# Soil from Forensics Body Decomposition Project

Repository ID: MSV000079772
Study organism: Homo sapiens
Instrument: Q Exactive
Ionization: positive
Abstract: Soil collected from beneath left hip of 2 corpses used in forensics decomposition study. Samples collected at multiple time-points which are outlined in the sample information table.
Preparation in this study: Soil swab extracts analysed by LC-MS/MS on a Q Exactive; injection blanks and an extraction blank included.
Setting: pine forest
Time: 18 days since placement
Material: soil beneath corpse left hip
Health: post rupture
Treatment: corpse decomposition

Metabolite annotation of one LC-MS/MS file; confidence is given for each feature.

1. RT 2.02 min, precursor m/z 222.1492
> 80.0500 | 47 C5H6N+ (C8H14O2 lost)
> 95.0859 | 193 C7H11+ (C6H9NO2 lost)
> 105.0702 | 32 C8H9+ (C5H11NO2 lost)
> 106.0654 | 43 C7H8N+ (C6H12O2 lost)
> 123.0805 | 32 C8H11O+ (C5H9NO lost)
> 141.0909 | 122 C8H13O2+ (C5H7N lost)
> 159.1015 | 324
> 160.1045 | 32
> 176.1432 | 75 C12H18N+ (CH2O2 lost)
> 187.0963 | 39
> 204.1381 | 716 C13H18NO+ (H2O lost)
> 205.1415 | 117
> 206.1174 | 55 C12H16NO2+ (CH4 lost)
> 215.0588 | 64
> 222.1487 | 999 precursor
Annotation: The ion is C13H20NO2+. (p = 0.97)

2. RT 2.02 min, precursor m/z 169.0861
> 79.0548 | 350 C6H7+ (C3H6O3 lost)
> 81.0704 | 431 C6H9+ (C3H4O3 lost)
> 93.0703 | 58 C7H9+ (C2H4O3 lost)
> 95.0859 | 999 C7H11+ (C2H2O3 lost)
> 96.0892 | 93
> 97.0652 | 50 C6H9O+ (C3H4O2 lost)
> 105.0702 | 237 C8H9+ (CH2O2 + H2O lost)
> 107.0858 | 80 C8H11+ (CH2O3 lost)
> 123.0806 | 824 C8H11O+ (CH2O2 lost)
> 124.0838 | 99
> 125.0598 | 64 C7H9O2+ (C2H4O lost)
> 125.0961 | 119
> 151.0752 | 166 C9H11O2+ (H2O lost)
> 169.0859 | 103 precursor
Annotation: The ion is C9H13O3+. (p = 1.00)

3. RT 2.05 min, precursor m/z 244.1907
> 81.0704 | 27 C6H9+ (C7H17NO3 lost)
> 83.0861 | 31 C6H11+ (C7H15NO3 lost)
> 84.0449 | 34 C4H6NO+ (C9H20O2 lost)
> 86.0605 | 53 C4H8NO+ (C9H18O2 lost)
> 86.0969 | 27 C5H12N+ (C8H14O3 lost)
> 88.0398 | 23 C3H6NO2+ (C10H20O lost)
> 93.0703 | 25 C7H9+ (C6H17NO3 lost)
> 95.0859 | 97 C7H11+ (C6H15NO3 lost)
> 107.0858 | 32 C8H11+ (C5H15NO3 lost)
> 109.1014 | 160 C8H13+ (C5H13NO3 lost)
> 114.0551 | 88 C5H8NO2+ (C8H18O lost)
> 125.0962 | 36
> 130.0499 | 54 C5H8NO3+ (C8H18 lost)
> 130.1227 | 97 C7H16NO+ (C6H10O2 lost)
> 132.0655 | 279 C5H10NO3+ (C8H16 lost)
> 152.1068 | 65
> 153.0909 | 42
> 166.1224 | 35 C10H16NO+ (C3H10O2 lost)
> 170.1173 | 135 C9H16NO2+ (C4H10O lost)
> 184.1330 | 282 C10H18NO2+ (C3H8O lost)
> 185.1366 | 38
> 186.1491 | 39 C10H20NO2+ (C3H6O lost)
> 191.1065 | 28
> 200.1182 | 42
> 226.1468 | 25
> 226.1798 | 221 C13H24NO2+ (H2O lost)
> 227.1833 | 40
> 244.1905 | 999 precursor
Annotation: Ion C13H26NO3+, likely [M+H]+ of C13H25NO3; structure open. (p = 0.82).
Ranked candidates for C13H25NO3 [M+H]+: 0.23 CCCCCC(CC)N1CC(O)CC1C(=O)O | 0.77 not listed
